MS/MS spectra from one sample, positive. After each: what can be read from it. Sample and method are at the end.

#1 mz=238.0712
above 25% of base peak:
192.0656 [C10H10NO3+ (loss of CH2O2)]
5-25%:
123.0434 [C7H7O2+] / 137.0597 [C8H9O2+] / 141.0568 / 149.0183 / 151.0391 [C8H7O3+ (loss of C3H5NO2)] / 164.0344 [C8H6NO3+ (loss of C3H6O2)] / 165.0564 / 166.0510 [C8H8NO3+ (loss of C3H4O2)] / 193.0750
below 5%:
135.0437 / 147.0509 / 184.0776 / 190.0522 / 199.0262 / 200.9303 / 218.0727
Identity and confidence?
C11H12NO5+; most likely C11H11NO5 as [M+H]+. No structure assigned. Confidence 0.92. tR 137 s.
Ranked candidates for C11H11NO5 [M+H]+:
  CC(C(=O)O)N1Cc2c(O)cc(O)cc2C1=O (in silico), p=0.19
  none of these, p=0.81

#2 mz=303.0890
above 25% of base peak:
230.0604 [C13H11ClN2+•] / 235.0858 [C15H11N2O+ (loss of CH5ClO)] / 244.0525 [C14H11ClNO+ (loss of C2H5NO)] / 249.1026 [C16H13N2O+ (loss of H3ClO)] / 250.1100 [C16H14N2O+•] / 270.0561 [C15H11ClN2O+•] / 272.0519 / 285.0769
5-25%:
164.0271 [C9H7ClN+] / 188.0249 / 201.0336 [C12H8ClN+•] / 202.0415 [C12H9ClN+] / 204.0459 / 207.0929 / 216.0588 [C13H11ClN+ (loss of C3H5NO2)] / 217.0527 [C12H10ClN2+ (loss of C4H6O2)] / 221.1064 [C15H13N2+ (loss of CH3ClO2)] / 222.1154 [C15H14N2+•] / 223.1226 [C15H15N2+ (loss of CHClO2)] / 224.1307 / 228.0591 [C14H11ClN+ (loss of C2H5NO2)] / 231.0618 / 232.0563 / 236.0901 / 245.0561 / 251.1143 / 255.0351 / 257.0391 / 257.0829 [C15H14ClN2+ (loss of CH2O2)] / 259.0879 / 269.0463 / 271.0538 / 275.0945 [C15H16ClN2O+ (loss of CO)] / 286.0833 / 287.0830 / 303.0872 [precursor]
What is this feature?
Best formula C16H15ClN2O2 as [M+H]+; not identified further. tR 200 s.

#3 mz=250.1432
above 25% of base peak:
119.0502 [C8H7O+] / 123.0443 [C7H7O2+] / 136.0767 [C8H10NO+] / 147.0442 [C9H7O2+]
5-25%:
95.0510 / 120.0543 / 124.0480 / 165.0548 [C9H9O3+ (loss of C5H11N)]
below 5%:
103.0559 / 105.0708 / 107.0521 / 131.0859 / 137.0785 / 148.0473
Identity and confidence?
Ion formula C14H20NO3+; adduct and structure open. Confidence 0.98. tR 205 s.

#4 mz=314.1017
above 25% of base peak:
268.0965 [C16H14NO3+ (loss of CH2O2)]
5-25%:
96.0834 / 100.1131 / 105.0713 / 146.1172 / 164.0336 [C8H6NO3+] / 190.0519 / 250.0867 [C16H12NO2+ (loss of CH2O2 + H2O)] / 269.0994
below 5%:
101.1182 / 110.0978 / 119.0876 / 123.0446 / 133.0980 / 151.0738 / 160.1112 / 162.0563 / 166.0513 / 186.0554 / 186.1290 / 188.1421 / 198.1015 / 199.0755 / 200.1447 / 207.1162 / 223.0802 / 225.0900 / 250.1168 / 251.0723 / 254.1206 / 270.0997 / 288.1604 / 309.1307 / 312.3305
Which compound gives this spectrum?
C17H16NO5+; most likely C17H15NO5 as [M+H]+. No structure assigned. Likely class: Carboxylic acids and derivatives. Confidence 0.95. tR 216 s.
Ranked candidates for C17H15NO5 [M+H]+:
  O=C(O)C(Cc1ccccc1)N1Cc2c(O)cc(O)cc2C1=O (in silico), p=0.19
  none of these, p=0.81

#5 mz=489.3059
above 25% of base peak:
263.1382 [C14H19N2O3+]
5-25%:
199.1797 [C11H23N2O+] / 264.1422
below 5%:
116.0738 / 121.0820 / 166.0930 / 183.1451 / 227.1750 / 261.1095 / 265.1497 / 393.6707
What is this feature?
Ion formula C26H41N4O5+; adduct and structure open. Confidence 1.00. tR 222 s.

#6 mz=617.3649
above 25% of base peak:
197.1296 [C10H17N2O2+] / 214.1543 / 242.1495 [C11H20N3O3+] / 263.1401 [C14H19N2O3+] / 540.0068
5-25%:
183.1470 / 196.1463 / 198.1288 [C14H16N+] / 215.1594 / 224.1398 [C11H18N3O2+] / 225.1270 [C16H17O+] / 243.1522 / 264.1478 / 287.9478 / 289.9426 / 290.9245 / 291.9396 / 338.2037 [C12H28N5O6+] / 351.9647 / 355.2337 [C17H31N4O4+] / 363.1468 / 376.2212 / 393.9718 / 413.9756 / 415.9799 / 455.9896 / 475.9864 / 477.9923 / 558.0148
below 5%:
129.0730 / 204.9734 / 211.1458 / 291.1522 / 292.1954 / 331.9587 / 356.2381
Identity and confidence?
C31H49N6O7+; most likely C31H48N6O7 as [M+H]+. No structure assigned. Confidence 0.95. tR 229 s.

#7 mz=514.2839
above 25% of base peak:
208.0641 [C7H14NO4S+] / 211.1492 [C16H19+] / 335.2356 [C24H31O+] / 336.2404
5-25%:
126.0223 [C2H8NO3S+] / 155.0875 / 167.0828 / 183.1208 [C11H19S+] / 185.1312 / 199.1460 / 209.1326 [C16H17+] / 223.1462 / 227.1421 [C16H19O+] / 241.1600 [C17H21O+] / 253.1561 / 254.1602 / 261.1658 / 279.1718 / 293.1898 / 317.2274 [C24H29+] / 353.2445 / 378.1692 / 460.2469 [C23H40O7S+•] / 478.2638 [C26H40NO5S+ (loss of 2 H2O)] / 496.2730 [C26H42NO6S+ (loss of H2O)]
below 5%:
119.0842 / 159.1182 / 163.1114 [C11H15O+] / 171.1165 [C13H15+] / 192.0634 / 193.1048 [C12H17S+] / 267.1726 / 318.2267 / 354.2523 / 371.2583 [C24H35O3+] / 462.2413
Identity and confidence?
C26H44NO7S+; most likely C26H43NO7S as [M+H]+. No structure assigned. Confidence 0.94. tR 234 s.
Ranked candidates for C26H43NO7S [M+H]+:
  7-oxo-taurodeoxycholate, CC(CCC(=O)NCCS(=O)(=O)O)C1CCC2C3C(=O)CC4CC(O)CCC4(C)C3CC(O)C12C, p=0.49
  CC(CCC(=O)NCCS(=O)(=O)O)C1CCC23C4C(CC(O)C12C)C1(C)CCC(O)CC1CC43O, p=0.03
  none of these, p=0.48

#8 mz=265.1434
above 25% of base peak:
105.0711 / 117.0715 / 119.0872 / 128.0616 [C10H8+•] / 129.0683 / 131.0865 [C10H11+] / 133.0662 / 135.0427 / 143.0851 [C11H11+] / 145.0652 [C10H9O+] / 145.1039 / 147.0803 [C10H11O+] / 151.0398 [C8H7O3+] / 159.0806 [C11H11O+] / 163.0761 [C10H11O2+] / 173.0582 / 173.1330 [C13H17+ (loss of C2H4O4)] / 183.1184 / 187.0755 [C12H11O2+ (loss of C3H10O2)] / 201.1243 / 219.1373 [C14H19O2+ (loss of CH2O2)] / 229.1252 / 247.1321 [C15H19O3+ (loss of H2O)]
5-25%:
107.0494 [C7H7O+] / 109.1025 / 115.0520 / 130.0756 / 135.0799 [C9H11O+] / 142.0786 [C11H10+•] / 149.0605 [C9H9O2+] / 159.0445 / 159.1184 / 161.0939 / 173.0953 / 177.0880 / 248.1363
Which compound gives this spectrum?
Ion formula C15H21O4+; adduct and structure open. Confidence 1.00. tR 256 s.

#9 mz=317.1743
above 25% of base peak:
171.0808 [C12H11O+] / 189.0903 [C12H13O2+]
5-25%:
143.0876 / 145.0646 [C10H9O+] / 147.0795 / 157.0659 [C11H9O+] / 157.0983 / 175.0779 / 185.1322 [C14H17+] / 190.0961 / 201.0923 [C13H13O2+] / 209.1321 [C16H17+] / 215.1064 [C14H15O2+] / 227.1428 [C16H19O+ (loss of C3H6O3)]
below 5%:
117.0660 / 141.0696 / 144.0910 / 147.0535 / 156.0756 / 159.0679 / 160.0819 / 161.1362 / 171.1164 / 174.0755 / 179.0862 / 189.1611 / 193.0811 / 202.1008 / 215.0581 / 225.1254 / 251.1758 / 256.2657 / 256.9808 / 272.1768 / 287.1209 / 317.1731 [precursor]
Best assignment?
C19H25O4+; most likely C19H24O4 as [M+H]+. No structure assigned. Likely class: Prenol lipids. Confidence 0.94. tR 263 s.

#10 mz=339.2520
above 25% of base peak:
119.0863 [C9H11+] / 133.0997 / 145.1008 [C11H13+] / 147.1170 [C11H15+] / 149.1332 [C11H17+] / 161.1334 [C12H17+] / 175.1474 [C13H19+] / 177.1645 [C13H21+] / 187.1485 / 189.1618 / 193.1221 [C12H17O2+] / 201.1654 / 221.1536 [C14H21O2+] / 275.2373 [C19H31O+ (loss of CH2O2 + H2O)]
5-25%:
99.0836 / 105.0697 [C8H9+] / 107.0851 [C8H11+] / 109.1021 [C8H13+] / 121.0989 / 123.1198 / 135.1160 / 148.1196 / 151.1118 [C10H15O+] / 159.1179 [C12H15+] / 163.1461 / 173.1355 / 175.1086 / 176.1501 / 189.1275 / 191.1804 [C14H23+] / 215.1457 / 222.1536 / 257.2210 / 276.2412 / 277.2495 / 285.2203 [C20H29O+ (loss of 3 H2O)]
Which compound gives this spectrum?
Ion formula C20H35O4+; adduct and structure open. Confidence 1.00. tR 267 s.

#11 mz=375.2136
above 25% of base peak:
375.2155 [precursor]
5-25%:
121.1034 / 131.0893 / 145.1050 / 147.1167 [C11H15+] / 159.1176 [C12H15+] / 171.1185 / 173.1323 [C13H17+] / 197.1326 [C15H17+] / 201.1273 [C14H17O+] / 207.1425 / 211.1521 / 253.1951 [C19H25+] / 271.2026 [C17H28NaO+] / 289.2225 / 299.1983 [C18H28NaO2+ (loss of C2H4O3)] / 357.1710
below 5%:
117.0657 / 129.0705 [C10H9+] / 147.0828 / 161.1337 [C12H17+] / 163.1497 / 172.1214 / 185.1367 / 194.1131 / 198.1290 / 199.1488 [C15H19+] / 211.1340 [C12H19O3+] / 213.1671 / 229.1969 / 236.1669 / 243.1457 / 243.2050 / 247.0977 / 259.1705 [C17H23O2+] / 348.1910 [C18H29NaO5+•]
Which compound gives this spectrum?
Ion formula C20H32NaO5+; adduct and structure open. Likely class: Prenol lipids. Confidence 0.98. tR 270 s.

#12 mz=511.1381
above 25% of base peak:
423.0854 [C26H15O6+ (loss of C4H8O2)] / 424.0875 / 467.1124 [C28H19O7+ (loss of C2H4O)] / 468.1159
5-25%:
425.0985 / 469.1179 / 511.1375 [precursor]
below 5%:
183.1494 / 211.1444 / 396.0601 / 409.0723
Annotation?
Ion formula C30H23O8+; adduct and structure open. Another ion of the same compound would help confirm this. Confidence 0.90. tR 329 s.

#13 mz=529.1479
above 25% of base peak:
413.1014 [C25H17O6+] / 457.1267 [C27H21O7+ (loss of C3H4O2)] / 458.1322 / 467.1098 / 485.1220 [C28H21O8+ (loss of C2H4O)] / 486.1244 / 511.1383 [C30H23O8+ (loss of H2O)] / 529.1469 [precursor]
5-25%:
257.1111 / 395.0951 / 397.1097 [C25H17O5+] / 399.1250 [C25H19O5+] / 409.1054 [C26H17O5+] / 414.1054 / 415.1152 / 421.1023 / 423.0836 / 427.1184 [C26H19O6+] / 429.1235 / 433.1005 / 437.1009 [C27H17O6+ (loss of C3H8O3)] / 439.1176 [C27H19O6+ (loss of C3H6O3)] / 440.1232 / 441.0961 [C26H17O7+ (loss of C4H8O2)] / 442.1056 / 449.0980 / 451.1194 [C28H19O6+ (loss of C2H6O3)] / 452.1151 / 455.1165 / 456.1193 / 468.1112 / 469.1271 [C28H21O7+ (loss of C2H4O2)] / 470.1381 / 487.1343 / 493.1277 [C30H21O7+ (loss of 2 H2O)] / 512.1403
Identity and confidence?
C30H25O9+; most likely C30H24O9 as [M+H]+. No structure assigned. Confidence 0.93. tR 330 s.
Ranked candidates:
  Chrysoaphin-sl-1, CC1OC(C)C2OC3=CC(=O)c4c(O)c5c6c7c8c9c(c(O)c1c2c9c3c47)C(=O)CC8(O)OC6C(C)OC5C as [M+H]+, p=0.26
  xanthoaphin, CC1OC(C)C2OC3(O)CC(=O)c4c(O)c5c6c7c8c9c(c(O)c1c2c9c3c47)C(=O)CC8(O)OC6C(C)OC5C as [M+H-H2O]+, p=0.12
  none of these, p=0.62

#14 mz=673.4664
above 25% of base peak:
291.2308 [C19H31O2+] / 301.2160 [C20H29O2+] / 319.2264 [C20H31O3+] / 337.2374 [C20H33O4+]
5-25%:
135.1179 [C10H15+] / 149.1336 [C11H17+] / 157.1220 [C9H17O2+] / 195.1382 [C12H19O2+] / 209.1535 [C13H21O2+] / 255.2092 / 273.2219 [C19H29O+] / 274.2238 / 283.2030 / 292.2337 / 302.2186 / 320.2290
below 5%:
109.1001 / 121.1035 / 123.1190 / 139.1138 / 145.0983 / 161.1350 / 165.1288 / 175.1529 / 179.1047 / 183.1338 / 191.1110 / 191.1405 / 207.1371 / 221.1539 [C14H21O2+] / 245.2268 [C18H29+] / 293.2348 / 335.2183 / 338.2394
Which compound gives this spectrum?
Ion formula C40H65O8+; adduct and structure open. Confidence 0.99. tR 332 s.
Ranked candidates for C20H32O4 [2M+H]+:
  Dihydroagathic acid, C=C1CCC2C(C)(C(=O)O)CCCC2(C)C1CCC(C)CC(=O)O, p=0.30
  none of these, p=0.70

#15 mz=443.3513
above 25% of base peak:
109.1010 [C8H13+] / 121.1032 / 133.1020 [C10H13+] / 147.1152 / 149.1329 [C11H17+] / 157.1006 [C12H13+] / 173.0966 [C12H13O+] / 175.1127 [C12H15O+] / 191.1064 [C12H15O2+] / 269.1867 / 285.1878 / 287.2005 [C19H27O2+] / 381.3120 / 399.3250 [C27H43O2+ (loss of C2H4O)] / 443.3523 [precursor]
5-25%:
95.0893 / 105.0735 / 107.0849 [C8H11+] / 123.1191 / 145.1012 [C11H13+] / 159.1174 [C12H15+] / 163.1117 [C11H15O+] / 171.1170 [C13H15+] / 175.1483 [C13H19+] / 183.1181 [C14H15+] / 185.1310 / 187.1491 [C14H19+] / 213.1642 [C16H21+] / 215.1425 [C15H19O+] / 229.1560 / 243.1739 [C17H23O+] / 251.1797 / 259.1674 / 261.1828 / 400.3271 / 425.3396 [C29H45O2+ (loss of H2O)]
What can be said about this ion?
Ion formula C29H47O3+; adduct and structure open. Likely class: Steroids and steroid derivatives. Confidence 1.00. tR 340 s.

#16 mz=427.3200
above 25% of base peak:
105.0731 / 107.0879 / 109.1030 / 119.0849 [C9H11+] / 133.1025 / 135.1178 [C10H15+] / 143.0861 [C11H11+] / 145.1016 [C11H13+] / 147.1145 / 149.1345 / 155.0865 [C12H11+] / 159.0803 [C11H11O+] / 159.1170 [C12H15+] / 161.0964 [C11H13O+] / 161.1349 / 163.1105 / 173.0971 [C12H13O+] / 173.1328 [C13H17+] / 183.1153 / 185.1291 / 187.1129 [C13H15O+] / 197.1304 / 199.1469 / 223.1482 [C17H19+] / 239.1782 / 249.1618 / 267.1733 [C19H23O+] / 285.1838 [C19H25O2+] / 285.2205 [C20H29O+] / 324.3275 / 409.3106 [C28H41O2+ (loss of H2O)] / 427.3192 [precursor]
5-25%:
147.0784 / 157.1012 [C12H13+] / 185.0979 / 195.1147
What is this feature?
Ion formula C28H43O3+; adduct and structure open. Confidence 0.99. tR 392 s.

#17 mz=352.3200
above 25% of base peak:
296.3304 [C20H42N+ (loss of C2O2)]
5-25%:
95.0864 [C7H11+] / 98.1037 / 105.0721 / 107.0838 / 109.1036 / 110.1073 / 121.1021 [C9H13+] / 123.1160 / 135.0775 / 135.1200 / 142.1562 / 147.1189 / 153.1300 / 161.1336 [C12H17+] / 163.1524 / 177.1731 / 187.1463 / 195.1772 / 209.1924 / 225.1840 [C14H25O2+] / 258.1792 / 271.3070 / 289.2923 / 297.3283 / 307.3016 [C21H39O+ (loss of CH3NO)] / 311.2982 / 312.2915 [C19H38NO2+ (loss of C3H4)] / 317.2818 / 335.2936 [C22H39O2+ (loss of NH3)] / 336.3016 / 352.3157
below 5%:
97.0487 / 156.1746 [C10H22N+] / 175.0745 / 181.1754
Best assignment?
Ion formula C22H42NO2+; adduct and structure open. Confidence 0.95. tR 426 s.

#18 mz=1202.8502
above 25% of base peak:
199.1443 [C10H19N2O2+] / 210.1495 [C12H20NO2+] / 212.1273 / 224.1640 [C13H22NO2+] / 425.3136 / 1202.8557 [precursor]
5-25%:
142.0853 / 156.0986 / 166.1228 [C10H16NO+] / 194.1171 [C11H16NO2+] / 241.1885 [C9H21N8+] / 248.1367 / 255.2042 [C10H23N8+] / 270.1869 [C18H24NO+] / 298.2108 [C11H24N9O+] / 368.2895 / 397.2814 / 509.1174 / 510.3619 / 524.3926 / 525.3823 / 567.3886 / 577.3778 / 637.4736 / 675.4660 / 693.4875 / 694.4959 / 695.5015 / 934.6562 / 963.6719 / 1071.7369 / 1071.8115 / 1072.7556 / 1089.7695 / 1184.8475 / 1185.8317
What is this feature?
C62H112N11O12+; most likely C62H111N11O12 as [M+H]+. No structure assigned. Confidence 0.95. tR 429 s.
Ranked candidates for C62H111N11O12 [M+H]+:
  Isocyclosporin A, CC=CCC(C)C1OC(=O)C(C(C)C)N(C)C(=O)C(CC(C)C)N(C)C(=O)C(CC(C)C)N(C)C(=O)C(C)NC(=O)C(C)NC(=O)C(CC(C)C)N(C)C(=O)C(C(C)C)NC(=O)C(CC(C)C)N(C)C(=O)CN(C)C(=O)C(CC)NC(=O)C1NC, p=0.06
  CCC1NC(=O)C(C(C)C(C)CC=O)N(C)C(=O)C(C(C)C)N(C)C(=O)C(CC(C)C)N(C)C(=O)C(CC(C)C)N(C)C(=O)C(C)NC(=O)C(C)NC(=O)C(CC(C)C)N(C)C(=O)C(C(C)C)NC(=O)C(CC(C)C)N(C)C(=O)C(C)N(C)C1=O, p=0.04
  CC=CCC(C)C(O)C1C(=O)NC(CC)C(=O)N(C)CC(=O)N(C)C(CC(C)C)C(=O)NC(C(C)C)C(=O)N(C)C(CC(C)C)C(=O)NC(C)C(=O)N(C)CC(=O)N(C)C(CC(C)C)C(=O)N(C)C(CC(C)C)C(=O)N(C)C(C(C)C)C(=O)N1C, p=0.03
  none of these, p=0.87

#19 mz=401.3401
above 25% of base peak:
383.3319 [C27H43O+ (loss of H2O)] / 401.3401 [precursor]
5-25%:
95.0868 / 105.0719 / 107.0858 [C8H11+] / 109.1034 / 121.1014 [C9H13+] / 133.1008 [C10H13+] / 135.1165 [C10H15+] / 145.1020 [C11H13+] / 147.1177 [C11H15+] / 149.1342 / 157.1023 [C12H13+] / 159.1171 [C12H15+] / 160.1199 / 163.1143 / 171.1164 [C13H15+] / 173.1337 [C13H17+] / 175.1129 [C12H15O+] / 176.1166 / 177.1277 [C12H17O+] / 187.1102 / 187.1469 / 191.1790 [C14H23+] / 199.1474 [C15H19+] / 201.1290 / 201.1635 [C15H21+] / 211.1476 [C16H19+] / 215.1412 / 229.1585 [C16H21O+] / 243.1750 [C17H23O+] / 247.2434 [C18H31+] / 253.1968 / 271.2032 / 365.3202 [C27H41+ (loss of 2 H2O)] / 384.3316
What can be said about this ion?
C27H45O2+; most likely C27H44O2 as [M+H]+. No structure assigned. Likely class: Steroids and steroid derivatives. Confidence 0.93. tR 491 s.
Ranked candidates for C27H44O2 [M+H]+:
  7-Oxocholesterol, CC(C)CCCC(C)C1CCC2C3C(=O)C=C4CC(O)CCC4(C)C3CCC12C, p=0.30
  CC(C)CCCC(C)C1CCC2C3C(C=O)=C4CC(O)CCC4(C)C3CCC12C, p=0.05
  alfacalcidol, C=C1C(=CC=C2CCCC3(C)C2CCC3C(C)CCCC(C)C)CC(O)CC1O, p=0.05
  none of these, p=0.60

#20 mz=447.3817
above 25% of base peak:
95.0869 / 133.1024 / 135.1167 [C10H15+] / 145.1021 [C11H13+] / 147.1193 / 157.1015 [C12H13+] / 159.1173 [C12H15+] / 171.1185 / 173.1329 [C13H17+] / 175.1120 [C12H15O+] / 187.1499 / 253.1939 / 393.3516 [C29H45+ (loss of 3 H2O)] / 394.3541 / 411.3602
5-25%:
107.0871 / 109.1024 / 119.0862 [C9H11+] / 123.1180 [C9H15+] / 131.0853 [C10H11+] / 143.0886 / 149.1345 / 158.1068 / 161.1331 [C12H17+] / 163.1130 [C11H15O+] / 185.1331 [C14H17+] / 189.1287 [C13H17O+] / 197.1315 / 199.1476 [C15H19+] / 201.1641 [C15H21+] / 211.1471 / 213.1653 [C16H21+] / 225.1628 [C17H21+] / 233.2263 [C17H29+] / 239.1789 [C18H23+] / 299.2728 [C22H35+]
Which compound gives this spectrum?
C29H51O3+; most likely C29H50O3 as [M+H]+. No structure assigned. Likely class: Steroids and steroid derivatives. Confidence 0.97. tR 522 s.

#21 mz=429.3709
above 25% of base peak:
165.0916 [C10H13O2+]
5-25%:
109.1021 [C8H13+] / 149.0961 [C10H13O+] / 151.0761 [C9H11O2+] / 163.1128 [C11H15O+] / 166.0943 / 173.0992 / 175.1142 / 177.0912 [C11H13O2+] / 177.1254 / 189.1304 / 191.1072 [C12H15O2+] / 204.1159 [C13H16O2+•] / 205.1218 [C13H17O2+] / 206.1244 / 219.1394 [C14H19O2+] / 303.2304
below 5%:
121.1045 / 125.1285 / 163.0783 / 164.1084 / 173.1352 / 178.0969 / 179.1080 / 186.1129 / 215.1400 / 218.1355 / 233.1557 / 247.1702 [C16H23O2+] / 257.1899 / 277.2353 / 289.2378 / 317.2394 / 339.3743 / 411.3654 / 427.4336
What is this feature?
Ion formula C29H49O2+; adduct and structure open. Confidence 0.97. tR 545 s.

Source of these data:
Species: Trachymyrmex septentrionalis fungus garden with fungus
MS platform: maXis
Material: fungus garden
Strain: JKS1884
Extract: dichloromethane-methanol 2:1
Method: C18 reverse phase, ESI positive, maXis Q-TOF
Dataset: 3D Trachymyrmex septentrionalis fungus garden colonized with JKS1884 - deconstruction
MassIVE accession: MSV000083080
